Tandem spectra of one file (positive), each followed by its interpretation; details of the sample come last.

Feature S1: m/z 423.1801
m/z 69.0706(9) C5H9+,279.0651(33) C17H11O4+,293.0806(10) C18H13O4+,309.1120(15) C19H17O4+,319.0963(36) C20H15O4+,336.1357(22) C21H20O4+•,337.1068(100) C20H17O5+ (loss of C5H10O),347.1282(13) C22H19O4+ (loss of C3H8O2),363.1228(9) C22H19O5+ (loss of C3H8O),365.1383(10) C22H21O5+ (loss of C3H6O),377.1749(10) C24H25O4+ (loss of CH2O2),387.1593(15) C25H23O4+ (loss of 2 H2O),391.1539(21) C24H23O5+ (loss of CH4O),405.1698(18) C25H25O5+ (loss of H2O)
What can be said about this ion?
Likely formula C25H26O6 ([M+H]+, ion C25H27O6+). Elutes at 50.9 min.

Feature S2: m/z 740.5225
m/z 67.0550(5) C5H7+,81.0705(9) C6H9+,83.0861(3),95.0860(9) C7H11+,109.1015(5) C8H13+,121.1014(3),123.1171(6) C9H15+,149.1325(3),263.2368(11) C18H31O+,306.2789(5) C20H36NO+,325.2734(4),337.2734(5) C21H37O3+,599.5030(100) C39H67O4+,600.5065(16)
What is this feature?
Lipid: PE 36:4 (C41H74NO8P, [M+H]+). Elutes at 51.0 min.

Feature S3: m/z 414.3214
m/z 71.0862(16) C5H11+,85.1018(13) C6H13+,89.0602(30),121.0650(21) C8H9O+,133.0860(24),165.0910(36) C10H13O2+,177.1121(8),183.1017(5) C10H15O3+,209.1171(13) C12H17O3+,247.2055(4),271.1537(100) C14H23O5+,272.1572(5),291.2317(8),397.2937(4)
Which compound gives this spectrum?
Composition C23H44NO5+; not identified further. Elutes at 51.1 min.

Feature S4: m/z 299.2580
m/z 69.0706(72) C5H9+,81.0705(40) C6H9+,83.0861(100) C6H11+,95.0860(51) C7H11+,97.1016(99) C7H13+,109.1015(48) C8H13+,111.1171(68) C8H15+,123.1170(33) C9H15+,125.1326(27) C9H17+,245.2263(41) C18H29+ (loss of 3 H2O),263.2369(46) C18H31O+ (loss of 2 H2O),266.0666(26),281.2476(28) C18H33O2+ (loss of H2O),299.2579(68) C18H35O3+ precursor
What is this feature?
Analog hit: FA 18:2 | [M+H]+ | delta +18.0106 | +H2O. (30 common, 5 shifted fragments) That gives C18H35O3+. Suggests water added: a hydrated form, or a less dehydrated ion of the same compound. The formula is firmer than the structure. Elutes at 51.2 min.

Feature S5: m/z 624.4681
m/z 72.0815(6),86.0971(3),89.0603(12) C4H9O2+,133.0860(11) C6H13O3+,177.1123(3),245.2264(5) C18H29+,263.2371(3),307.2631(16) C20H35O2+,325.2736(100) C20H37O3+,326.2770(5),351.2642(7),369.2746(5),464.3481(2),482.3589(3)
What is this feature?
Likely formula C32H62O10 ([M+NH4]+, ion C32H66NO10+). Elutes at 51.2 min.

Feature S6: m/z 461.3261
m/z 69.0706(34) C5H9+,83.0861(24) C6H11+,95.0860(13) C7H11+,121.0650(13) C8H9O+,125.1326(25) C9H17+,191.1066(46) C12H15O2+,245.1536(28) C16H21O2+,301.1797(11) C19H25O3+,303.2317(14) C20H31O2+,305.2473(100) C20H33O2+,397.3101(49) C27H41O2+ (loss of CH2O2 + H2O),425.3048(75) C28H41O3+ (loss of 2 H2O),443.3153(58) C28H43O4+ (loss of H2O),461.3257(37) C28H45O5+ precursor
Best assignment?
Composition C28H45O5+; not identified further. Elutes at 51.4 min.

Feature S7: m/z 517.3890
m/z 109.1015(37) C8H13+,121.1015(31) C9H13+,127.1119(32) C8H15O+,133.1012(31) C10H13+,135.1169(35) C10H15+,161.1324(42) C12H17+,189.1637(46) C14H21+,201.1638(100) C15H21+,203.1795(62) C15H23+,215.1795(36) C16H23+,219.1744(47) C15H23O+,295.1726(52),421.3463(96) C30H45O+ (loss of C2H8O4),439.3571(81) C30H47O2+ (loss of C2H6O3)
Identity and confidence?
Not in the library, but it fragments like 2a-Acetoxy-3,22-stictandione (CC(=O)OC1CC2(C)C(CCC3(C)C2CCC2C4(C)CCC(C)(C)C(=O)C4CCC23C)C(C)(C)C1=O) offset by +18.0106 = +H2O. 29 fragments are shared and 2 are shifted. That gives C32H53O5+. Treat the relationship as a lead only. Elutes at 51.4 min.

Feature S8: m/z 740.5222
m/z 67.0550(5) C5H7+,81.0705(11) C6H9+,83.0862(3),95.0860(8) C7H11+,109.1015(5) C8H13+,121.1015(3),123.1171(6) C9H15+,149.1326(3),245.2266(3),263.2369(11) C18H31O+,306.2791(4) C20H36NO+,337.2736(5) C21H37O3+,599.5032(100) C39H67O4+,600.5067(18)
Which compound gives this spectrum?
Level 3: PE 36:4 | C41H74NO8P | [M+H]+. Elutes at 51.5 min.

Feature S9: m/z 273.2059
m/z 57.0707(5) C4H9+,71.0863(12) C5H11+,83.0497(2),97.0653(4),101.0601(4) C5H9O2+,111.0444(44) C6H7O2+,115.0757(20) C6H11O2+,129.0547(20) C6H9O3+,143.0703(100) C7H11O3+,147.0652(5) C6H11O4+,161.0808(69) C7H13O4+,255.0652(4)
Best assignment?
Likely formula C15H28O4 ([M+H]+, ion C15H29O4+). Class: Fatty Acyls. Elutes at 51.7 min.

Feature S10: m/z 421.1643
m/z 255.1743(6),279.0652(12) C17H11O4+,334.1197(80) C21H18O4+•,335.1236(5),345.1120(12) C22H17O4+ (loss of C3H8O2),361.1068(6) C22H17O5+ (loss of C3H8O),363.1227(6) C22H19O5+ (loss of C3H6O),375.1590(7) C24H23O4+ (loss of CH2O2),385.1433(13) C25H21O4+ (loss of 2 H2O),389.1381(100) C24H21O5+ (loss of CH4O),390.1416(5),403.1539(17) C25H23O5+ (loss of H2O),404.1609(5),421.1643(20) C25H25O6+ precursor
Which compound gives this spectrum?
Likely formula C25H24O6 ([M+H]+, ion C25H25O6+). Elutes at 51.8 min.

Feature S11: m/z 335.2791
m/z 57.0343(20) C3H5O+,57.0707(66) C4H9+,59.0499(31) C3H7O+,75.0447(100) C3H7O2+,93.0551(11) C3H9O3+,115.1120(91) C7H15O+,131.0704(10) C6H11O3+,131.1067(27) C7H15O2+,149.0809(51) C6H13O4+,167.0914(7) C6H15O5+,205.1435(9) C10H21O4+,223.1539(6) C10H23O5+,295.1879(7),317.2110(6)
Best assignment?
Likely formula C18H38O5 ([M+H]+, ion C18H39O5+). Elutes at 51.9 min.

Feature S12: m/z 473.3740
m/z 69.0706(7) C5H9+,83.0861(4),125.1326(4),157.1012(5) C12H13+,253.1951(5) C19H25+,299.2579(6) C18H35O3+,300.2614(20),301.2643(5),377.3200(100) C28H41+ (loss of CH8N2O3),378.3234(7),395.3306(10) C28H43O+ (loss of CH6N2O2),412.3569(7),437.3525(15) C29H45N2O+ (loss of 2 H2O),455.3630(29) C29H47N2O2+ (loss of H2O)
Which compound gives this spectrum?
Composition C29H49N2O3+; not identified further. Class: Steroids and steroid derivatives. Elutes at 52.2 min.

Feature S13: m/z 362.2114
m/z 105.0703(100) C8H9+,106.0736(2),163.0754(13) C10H11O2+,164.0788(9),225.1274(8) C16H17O+,241.1223(18) C16H17O2+,267.1380(7) C18H19O2+ (loss of C6H9N),321.2400(11)
Which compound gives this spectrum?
Ion formula probably C24H28NO2+. Elutes at 52.6 min.

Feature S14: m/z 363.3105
m/z 57.0707(13) C4H9+,71.0863(22) C5H11+,85.1018(16) C6H13+,88.0763(7),89.0603(100),98.9846(5),105.0703(23),107.0706(8) C4H11O3+,133.0860(47),149.0235(5),151.0965(7) C6H15O4+,177.1122(7),195.1228(23) C8H19O5+,321.2399(9)
What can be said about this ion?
Formula C20H42O5, ion [M+H]+. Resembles 3,6,9,12-Tetraoxatetracosan-1-ol (CCCCCCCCCCCCOCCOCCOCCOCCO) but not peak for peak; possibly an isomer. Chain, branch and double-bond positions are not determined. Elutes at 53.0 min.

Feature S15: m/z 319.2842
m/z 57.0707(11) C4H9+,71.0862(19) C5H11+,85.1018(17) C6H13+,89.0602(100),99.1173(2) C7H15+,107.0706(7) C4H11O3+,111.1171(2),133.0860(22),151.0965(35) C6H15O4+
Which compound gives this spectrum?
[M+H]+, C18H38O4, CCCCCCCCCCCCOCCOCCOCCO, Triethylene Glycol Monododecyl Ether [level 2] Chain, branch and double-bond positions are not determined. Elutes at 53.1 min.

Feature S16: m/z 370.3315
m/z 59.0612(3),70.0658(3) C4H8N+,88.0762(38) C4H10NO+,91.0579(2),106.0866(100) C4H12NO2+,147.0651(3),309.2786(14) C20H37O2+ (loss of C2H7NO),333.2787(2),352.3207(4) C22H42NO2+ (loss of H2O),370.3315(20) C22H44NO3+ precursor
Best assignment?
Tentative: FA 18:1 amide of diethanolamine (C22H43NO3, [M+H]+). Belongs to N-acyl amide. Elutes at 53.3 min.

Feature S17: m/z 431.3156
m/z 69.0706(15) C5H9+,83.0861(7) C6H11+,98.9846(4),125.1327(5) C9H17+,151.0754(4) C9H11O2+,253.1587(5),271.1691(9) C18H23O2+,289.1797(5) C18H25O3+,367.3001(4) C26H39O+ (loss of CH2O2 + H2O),371.2945(12) C25H39O2+ (loss of C2H4O2),395.2945(28) C27H39O2+ (loss of 2 H2O),413.3050(55) C27H41O3+ (loss of H2O),414.3087(3),431.3155(100) C27H43O4+ precursor
What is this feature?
Ion formula probably C27H43O4+. Elutes at 53.3 min.

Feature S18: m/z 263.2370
m/z 81.0704(18) C6H9+,95.0860(20) C7H11+,109.1015(18) C8H13+,121.1014(10) C9H13+,123.1170(14) C9H15+,133.1012(11) C10H13+,135.1169(10) C10H15+,147.1167(10) C11H15+,149.1324(9) C11H17+,161.1324(9) C12H17+,163.1480(10) C12H19+,175.1481(9) C13H19+ (loss of C5H12O),245.2262(59) C18H29+ (loss of H2O),263.2367(100) C18H31O+ precursor
What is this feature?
Composition C18H31O+; not identified further. Elutes at 53.4 min.

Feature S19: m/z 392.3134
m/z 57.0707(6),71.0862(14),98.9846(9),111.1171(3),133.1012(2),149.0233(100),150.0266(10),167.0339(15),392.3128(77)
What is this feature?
No annotation. Elutes at 53.5 min.

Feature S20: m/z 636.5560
m/z 59.0499(9) C3H7O+,81.0705(7) C6H9+,89.0603(10),95.0861(8) C7H11+,109.1015(6) C8H13+,133.0860(7),135.1168(5) C10H15+,263.2367(9) C18H31O+,265.2523(6),337.2734(91) C21H37O3+,338.2764(7),339.2892(100) C21H39O3+,340.2929(7),601.5199(38) C39H69O4+ (loss of H2O + NH3)
Annotation?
Head-group and chain ions give diacylglycerol: DG 18:1_18:2, C39H70O5, [M+NH4]+. Elutes at 53.6 min.

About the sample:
Organism or sample type: Aspergillus nidulans
Instrument: Q Exactive
Preparation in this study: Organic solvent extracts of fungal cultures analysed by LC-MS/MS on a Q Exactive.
Genotype: wild type
Extract: organic solvent extract
Strain: FGSC A4
Data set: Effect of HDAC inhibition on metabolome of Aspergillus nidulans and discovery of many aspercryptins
